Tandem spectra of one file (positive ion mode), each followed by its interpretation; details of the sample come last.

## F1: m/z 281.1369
+++, >30%: 69.0335 [C4H5O+]; 107.0854 [C8H11+]; 135.0803 [C9H11O+]. ++, 5-30%: 57.0338 [C3H5O+]; 61.0286 [C2H5O2+]; 83.0491 [C5H7O+]; 85.0284 [C4H5O2+]; 91.0389 [C3H7O3+]; 111.0439 [C6H7O2+]; 119.0855 [C9H11+]; 129.0545 [C6H9O3+]; 217.0494. +, <5%: 81.0334 [C5H5O+]; 147.0650 [C6H11O4+]; 199.0387.
ID: The ion is C15H21O5+. (p = 1.00). Observed at 374 s.
Candidates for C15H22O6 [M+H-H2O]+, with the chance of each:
- Cc1ccc(C2OC(CO)C(O)C(C(O)CO)O2)cc1C: 27%
- Cc1ccc(C2OCC(O)C(C(O)C(O)CO)O2)cc1C: 9%
- Cc1ccc(C2OCC(O)C(C(O)C(O)CO)O2)c(C)c1: 7%
- none of these: 57%

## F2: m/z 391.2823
+++, >30%: 145.1011 [C11H13+]; 309.2573 [C23H33+ (CH6O4 lost)]; 355.2626 [C24H35O2+ (2 H2O lost)]. ++, 5-30%: 147.1169 [C11H15+]; 149.1322 [C11H17+]; 161.1322 [C12H17+]; 199.1480 [C15H19+]; 201.1639 [C15H21+]; 213.1635 [C16H21+]; 215.1792 [C16H23+]; 245.1525 [C16H21O2+]; 255.1749; 319.2419 [C24H31+ (H8O4 lost)]; 337.2518 [C24H33O+ (3 H2O lost)]. +, <5%: 227.1802 [C17H23+].
ID: [M+H]+, C24H38O4, CC(CCC(=O)O)C1CCC2C3CCC4CC(O)CCC4(C)C3CC(=O)C12C, 12-Ketolithocholic acid [level 2]. (Lipids and lipid-like molecules > Steroids and steroid derivatives). Observed at 373 s.

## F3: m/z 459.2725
+++, >30%: 267.1741 [C19H23O+]; 285.1844 [C19H25O2+]. ++, 5-30%: 107.0854 [C8H11+]; 239.1790 [C18H23+]; 249.1628 [C19H21+]; 257.1896 [C18H25O+].
ID: The ion is C27H39O6+. (p = 0.97). Observed at 390 s.

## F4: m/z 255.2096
+++, >30%: 255.2104 [C19H27+ (precursor)]. ++, 5-30%: 113.0709; 145.1012 [C11H13+]; 147.1167 [C11H15+]; 159.1169 [C12H15+ (C7H12 lost)]; 161.1327 [C12H17+ (C7H10 lost)]; 173.1325 [C13H17+ (C6H10 lost)]. +, <5%: 57.0702 [C4H9+]; 67.0545 [C5H7+]; 69.0699 [C5H9+]; 81.0699 [C6H9+]; 83.0854 [C6H11+]; 93.0699 [C7H9+]; 95.0855 [C7H11+]; 105.0698 [C8H9+]; 107.0853 [C8H11+]; 109.1010 [C8H13+]; 121.1014 [C9H13+]; 123.1167 [C9H15+]; 133.1009 [C10H13+]; 135.1168 [C10H15+]; 170.0246; 171.0212; 173.0003; 185.1323 [C14H17+ (C5H10 lost)]; 186.0026; 186.0187; 187.0163; 189.0320; 191.0424; 199.1478 [C15H19+ (C4H8 lost)]; 209.0538; 214.0294; 214.9732; 215.0108; 244.0470.
ID: The ion is C19H27+. Likely class: Steroids and steroid derivatives. (p = 1.00). Observed at 386 s.

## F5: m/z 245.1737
+++, >30%: 149.1325 [C11H17+ (C2H8O4 lost)]; 167.1431 [C11H19O+ (C2H6O3 lost)]. ++, 5-30%: 67.0543 [C5H7+]; 69.0699 [C5H9+]; 81.0699 [C6H9+]; 83.0855 [C6H11+]; 93.0698 [C7H9+]; 95.0855 [C7H11+]; 97.0647 [C6H9O+]; 107.0854 [C8H11+]; 109.1011 [C8H13+]; 111.0802 [C7H11O+]; 121.1010 [C9H13+]; 135.1167 [C10H15+]; 159.1167 [C12H15+ (CH10O4 lost)]; 177.1274 [C12H17O+ (CH8O3 lost)]; 195.1383 [C12H19O2+ (CH6O2 lost)]; 245.1741 [C13H25O4+ (precursor)]. +, <5%: 57.0701 [C4H9+].
ID: Level 3: related to the [M+H]+ ion of Dodecanedioic acid, O=C(O)CCCCCCCCCCC(=O)O, with +CH2 (+14.0157 Da). 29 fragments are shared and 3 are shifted. That gives C13H24O4 ([M+H]+). Probably one more CH2 (methylated form or homolog); the site is not known. Treat the relationship as a lead only. Observed at 369 s.

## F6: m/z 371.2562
+++, >30%: 147.1166 [C11H15+]; 325.2520 [C23H33O+ (CH2O2 lost)]. ++, 5-30%: 145.1010 [C11H13+]; 159.1166 [C12H15+]; 161.1323 [C12H17+]; 165.1273 [C11H17O+]; 199.1479 [C15H19+]; 211.1477 [C16H19+]; 213.1634 [C16H21+]; 307.2413 [C23H31+ (CH2O2 + H2O lost)]; 335.2363 [C24H31O+ (2 H2O lost)]; 353.2466 [C24H33O2+ (H2O lost)]; 371.2574 [C24H35O3+ (precursor)]. +, <5%: 133.1010 [C10H13+]; 197.1323 [C15H17+].
ID: The ion is C24H35O3+. Likely class: Steroids and steroid derivatives. May be an in-source fragment. (p = 1.00). Observed at 376 s.

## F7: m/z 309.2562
+++, >30%: 145.1011 [C11H13+]; 309.2570 [C23H33+ (precursor)]. ++, 5-30%: 147.1167 [C11H15+]; 149.1324 [C11H17+]; 161.1323 [C12H17+]; 199.1478 [C15H19+]; 201.1634 [C15H21+]; 213.1635 [C16H21+ (C7H12 lost)]; 215.1792 [C16H23+ (C7H10 lost)]; 227.1791 [C17H23+ (C6H10 lost)]. +, <5%: 81.0699 [C6H9+]; 93.0697 [C7H9+]; 95.0855 [C7H11+]; 105.0698 [C8H9+]; 107.0854 [C8H11+]; 109.1011 [C8H13+]; 119.0856 [C9H11+]; 121.1012 [C9H13+]; 133.1011 [C10H13+]; 135.1167 [C10H15+]; 159.1168 [C12H15+]; 163.1477 [C12H19+]; 173.1324 [C13H17+]; 185.1320 [C14H17+]; 187.1481 [C14H19+].
ID: The ion is C23H33+. May be an in-source fragment. (p = 0.96) Co-elutes with F2, which gives this ion as a fragment: possibly formed in the source. Observed at 371 s.

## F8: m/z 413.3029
+++, >30%: 83.0491 [C5H7O+]; 209.1170 [C12H17O3+]; 221.1169 [C13H17O3+]; 253.1944 [C19H25+]; 277.1791 [C17H25O3+]; 395.2425. ++, 5-30%: 69.0700 [C5H9+]; 85.0285 [C4H5O2+]; 85.0648 [C5H9O+]; 95.0854 [C7H11+]; 101.0598 [C5H9O2+]; 107.0854 [C8H11+]; 113.0596 [C6H9O2+]; 121.1011 [C9H13+]; 133.1008 [C10H13+]; 135.1166 [C10H15+]; 147.1165 [C11H15+]; 157.1011 [C12H13+]; 159.1169 [C12H15+]; 161.1324 [C12H17+]; 175.1112 [C12H15O+]; 177.1277 [C12H17O+]; 179.1059 [C11H15O2+]; 193.1222 [C12H17O2+]; 199.1475 [C15H19+]; 203.1064 [C13H15O2+]; 215.1794 [C16H23+]; 249.1847 [C16H25O2+]; 255.2097 [C19H27+]; 259.1693 [C17H23O2+]; 271.2049 [C19H27O+]; 273.2200 [C19H29O+]; 347.2212; 377.2835 [C27H37O+ (2 H2O lost)]; 395.2938 [C27H39O2+ (H2O lost)]; 413.3056 [C27H41O3+ (precursor)].
ID: The ion is C27H41O3+. Likely class: Steroids and steroid derivatives. (p = 0.99). Observed at 360 s.

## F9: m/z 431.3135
+++, >30%: 253.1950 [C19H25+]; 255.2103 [C19H27+]; 271.2053 [C19H27O+]; 273.2208 [C19H29O+]; 413.3040 [C27H41O3+ (H2O lost)]. ++, 5-30%: 81.0698 [C6H9+]; 85.0648 [C5H9O+]; 95.0855 [C7H11+]; 97.0647 [C6H9O+]; 107.0856 [C8H11+]; 109.0649 [C7H9O+]; 109.1012 [C8H13+]; 113.0597 [C6H9O2+]; 119.0858 [C9H11+]; 121.1013 [C9H13+]; 133.1013 [C10H13+]; 135.1167 [C10H15+]; 145.1008 [C11H13+]; 147.1166 [C11H15+]; 157.1010 [C12H13+]; 159.1170 [C12H15+]; 161.1323 [C12H17+]; 165.0911 [C10H13O2+]; 173.1326 [C13H17+]; 179.1069 [C11H15O2+]; 215.1790 [C16H23+]; 231.1745 [C16H23O+]; 251.1786; 269.1891 [C19H25O+]; 270.1929; 289.2155 [C19H29O2+]; 355.2626 [C24H35O2+ (C3H8O2 lost)]; 371.2567 [C24H35O3+ (C3H8O lost)]; 377.2837 [C27H37O+ (3 H2O lost)]; 395.2934 [C27H39O2+ (2 H2O lost)]; 431.3156 [C27H43O4+ (precursor)].
ID: The ion is C27H43O4+. (p = 1.00). Observed at 359 s.

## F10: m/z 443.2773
+++, >30%: 113.0600 [C6H9O2+]; 149.0960 [C10H13O+]; 265.1585 [C19H21O+]; 269.1897 [C19H25O+]; 287.2009 [C19H27O2+]; 443.2715. ++, 5-30%: 69.0701 [C5H9+]; 81.0699 [C6H9+]; 83.0857 [C6H11+]; 85.0649 [C5H9O+]; 95.0490 [C6H7O+]; 95.0853 [C7H11+]; 107.0856 [C8H11+]; 109.0646 [C7H9O+]; 109.1010 [C8H13+]; 121.0642 [C8H9O+]; 121.1015 [C9H13+]; 127.0392 [C6H7O3+]; 133.1010 [C10H13+]; 135.1166 [C10H15+]; 139.0754 [C8H11O2+]; 145.1011 [C11H13+]; 159.1169 [C12H15+]; 161.1320 [C12H17+]; 173.0966 [C12H13O+]; 173.1328 [C13H17+]; 199.1491; 211.1481 [C16H19+]; 217.1599; 251.1784 [C19H23+]; 283.1684 [C19H23O2+]; 285.1851 [C19H25O2+]; 295.2056 [C21H27O+]; 301.1804 [C19H25O3+]; 407.2576 [C27H35O3+ (2 H2O lost)]; 425.2678 [C27H37O4+ (H2O lost)].
ID: The ion is C27H39O5+. (p = 1.00). Observed at 380 s.

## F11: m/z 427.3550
+++, >30%: 95.0854 [C7H11+]; 107.0855 [C8H11+]; 109.1011 [C8H13+]; 119.0855 [C9H11+]; 121.1010 [C9H13+]; 159.1168 [C12H15+]; 161.1324 [C12H17+]; 175.1479 [C13H19+]; 189.1635 [C14H21+]; 201.1636 [C15H21+]; 219.1741 [C15H23O+]. ++, 5-30%: 81.0699 [C6H9+]; 93.0700 [C7H9+]; 105.0699 [C8H9+]; 123.1168 [C9H15+]; 133.1013 [C10H13+]; 135.1167 [C10H15+]; 145.1011 [C11H13+]; 147.1169 [C11H15+]; 149.1324 [C11H17+]; 173.1327 [C13H17+]; 177.1634 [C13H21+]; 187.1478 [C14H19+]; 191.1792 [C14H23+]; 193.1587 [C13H21O+]; 203.1796 [C15H23+]; 205.1590 [C14H21O+]; 215.1797 [C16H23+]; 217.0489; 233.1899 [C16H25O+]; 253.1944 [C19H25+]; 283.2415 [C21H31+]; 301.2516 [C21H33O+]; 307.2623 [C20H35O2+]; 409.3478 [C29H45O+ (H2O lost)]; 427.3576 [C29H47O2+ (precursor)].
ID: The ion is C29H47O2+. Likely class: Prenol lipids. (p = 1.00). Observed at 392 s.

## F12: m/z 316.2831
+++, >30%: 116.0705 [C5H10NO2+]; 316.2841 [C18H38NO3+ (precursor)]. ++, 5-30%: 102.0549 [C4H8NO2+]; 298.2719.
ID: The ion is C18H38NO3+. (p = 1.00). Observed at 361 s.

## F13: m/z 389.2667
+++, >30%: 147.1167 [C11H15+]; 325.2520 [C23H33O+ (CH2O2 + H2O lost)]. ++, 5-30%: 145.1011 [C11H13+]; 161.1324 [C12H17+]; 165.1273 [C11H17O+]; 199.1479 [C15H19+]; 211.1479 [C16H19+]; 213.1636 [C16H21+]; 229.1584 [C16H21O+]; 307.2415 [C23H31+ (CH6O4 lost)]; 335.2362 [C24H31O+ (3 H2O lost)]; 353.2469 [C24H33O2+ (2 H2O lost)]; 371.2575 [C24H35O3+ (H2O lost)]. +, <5%: 159.1167 [C12H15+]; 231.1743 [C16H23O+]; 243.1385 [C16H19O2+]; 317.2260 [C24H29+ (H8O4 lost)].
ID: The ion is C24H37O4+. Likely class: Steroids and steroid derivatives. (p = 1.00). Observed at 377 s.

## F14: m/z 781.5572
+++, >30%: 309.2571 [C23H33+]; 355.2627 [C24H35O2+]. ++, 5-30%: 145.1009 [C11H13+]; 337.2512 [C24H33O+]; 373.2723 [C24H37O3+]. +, <5%: 319.2412 [C24H31+].
ID: The ion is C48H77O8+. Likely class: Steroids and steroid derivatives. (p = 0.99). Observed at 372 s.
Candidates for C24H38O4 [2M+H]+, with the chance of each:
- 12-Ketolithocholic acid, CC(CCC(=O)O)C1CCC2C3CCC4CC(O)CCC4(C)C3CC(=O)C12C: 30%
- 7beta-Hydroxy-12-oxo-5beta-cholan-24-oic Acid, CC(CCC(=O)O)C1CCC2C3C(O)CC4CCCCC4(C)C3CC(=O)C12C: 4%
- none of these: 66%

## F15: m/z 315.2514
+++, >30%: 67.0543 [C5H7+]; 81.0698 [C6H9+]; 95.0854 [C7H11+]; 109.1012 [C8H13+]; 123.1168 [C9H15+]; 135.1167 [C10H15+]; 261.2215 [C18H29O+ (3 H2O lost)]; 279.2313 [C18H31O2+ (2 H2O lost)]. ++, 5-30%: 69.0699 [C5H9+]; 71.0492 [C4H7O+]; 83.0854 [C6H11+]; 85.0648 [C5H9O+]; 93.0697 [C7H9+]; 97.1009 [C7H13+]; 99.0802 [C6H11O+]; 105.0700 [C8H9+]; 107.0856 [C8H11+]; 119.0855 [C9H11+]; 121.1011 [C9H13+]; 131.0855 [C10H11+]; 133.1011 [C10H13+]; 137.1323 [C10H17+]; 145.1011 [C11H13+]; 147.1169 [C11H15+]; 149.1322 [C11H17+]; 151.1117 [C10H15O+]; 151.1483 [C11H19+]; 159.1170 [C12H15+]; 161.1327 [C12H17+]; 163.1482 [C12H19+]; 165.1270 [C11H17O+]; 173.1326 [C13H17+]; 175.1476; 179.1430; 187.1483; 243.2110 [C18H27+ (H8O4 lost)].
ID: Ion C18H35O4+, likely [M+H]+ of C18H34O4; structure open. (p = 0.81). Observed at 359 s.
Candidates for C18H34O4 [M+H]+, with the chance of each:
- 18-hydroxy-(9,10)-epoxy-octadecanoate, O=C(O)CCCCCCCC1OC1CCCCCCCCO: 10%
- none of these: 90%

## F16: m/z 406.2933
+++, >30%: 325.2521 [C23H33O+ (CH7NO3 lost)]; 353.2468 [C24H33O2+ (2 H2O + NH3 lost)]; 371.2577 [C24H35O3+ (H2O + NH3 lost)]. ++, 5-30%: 145.1009 [C11H13+]; 147.1165 [C11H15+]; 212.1183; 307.2415 [C23H31+ (CH9NO4 lost)]; 335.2378 [C24H31O+ (H9NO3 lost)].
ID: The ion is C24H40NO4+. Likely class: Steroids and steroid derivatives. (p = 1.00). Observed at 378 s.

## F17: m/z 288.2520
+++, >30%: 88.0757 [C4H10NO+]; 106.0862 [C4H12NO2+]. ++, 5-30%: 70.0652 [C4H8N+]; 227.2003 [C14H27O2+ (C2H7NO lost)]; 288.2532 [C16H34NO3+ (precursor)]. +, <5%: 116.0707; 270.2426 [C16H32NO2+ (H2O lost)].
ID: Neutral formula C16H33NO3 ([M+H]+); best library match Lauryl diethanolamide, SMILES CCCCCCCCCCCC(=O)N(CCO)CCO. Chain isomers are possible. Belongs to Lipids and lipid-like molecules / Fatty Acyls. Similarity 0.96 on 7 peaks. Observed at 379 s.

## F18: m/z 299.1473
+++, >30%: 69.0336 [C4H5O+]; 107.0855 [C8H11+]; 129.0546 [C6H9O3+]; 135.0804 [C9H11O+]. ++, 5-30%: 57.0337 [C3H5O+]; 61.0287 [C2H5O2+]; 83.0491 [C5H7O+]; 85.0284 [C4H5O2+]; 87.0440 [C4H7O2+]; 99.0441 [C5H7O2+]; 103.0388 [C4H7O3+]; 111.0440 [C6H7O2+]; 119.0855 [C9H11+]; 147.0651 [C6H11O4+]; 258.2781. +, <5%: 165.0759 [C6H13O5+].
ID: Ion C15H23O6+, likely [M+H]+ of C15H22O6; structure open. (p = 0.98). Observed at 375 s.
Candidates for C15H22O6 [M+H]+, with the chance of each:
- Cc1ccc(C2OCC(O)C(C(O)C(O)CO)O2)cc1C: 14%
- Cc1ccc(C2OC(CO)C(O)C(C(O)CO)O2)cc1C: 11%
- Cc1ccc(C2OCC(O)C(C(O)C(O)CO)O2)c(C)c1: 5%
- none of these: 70%

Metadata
Sample origin: Ovis aries
Mass spectrometer: Q Exactive
Study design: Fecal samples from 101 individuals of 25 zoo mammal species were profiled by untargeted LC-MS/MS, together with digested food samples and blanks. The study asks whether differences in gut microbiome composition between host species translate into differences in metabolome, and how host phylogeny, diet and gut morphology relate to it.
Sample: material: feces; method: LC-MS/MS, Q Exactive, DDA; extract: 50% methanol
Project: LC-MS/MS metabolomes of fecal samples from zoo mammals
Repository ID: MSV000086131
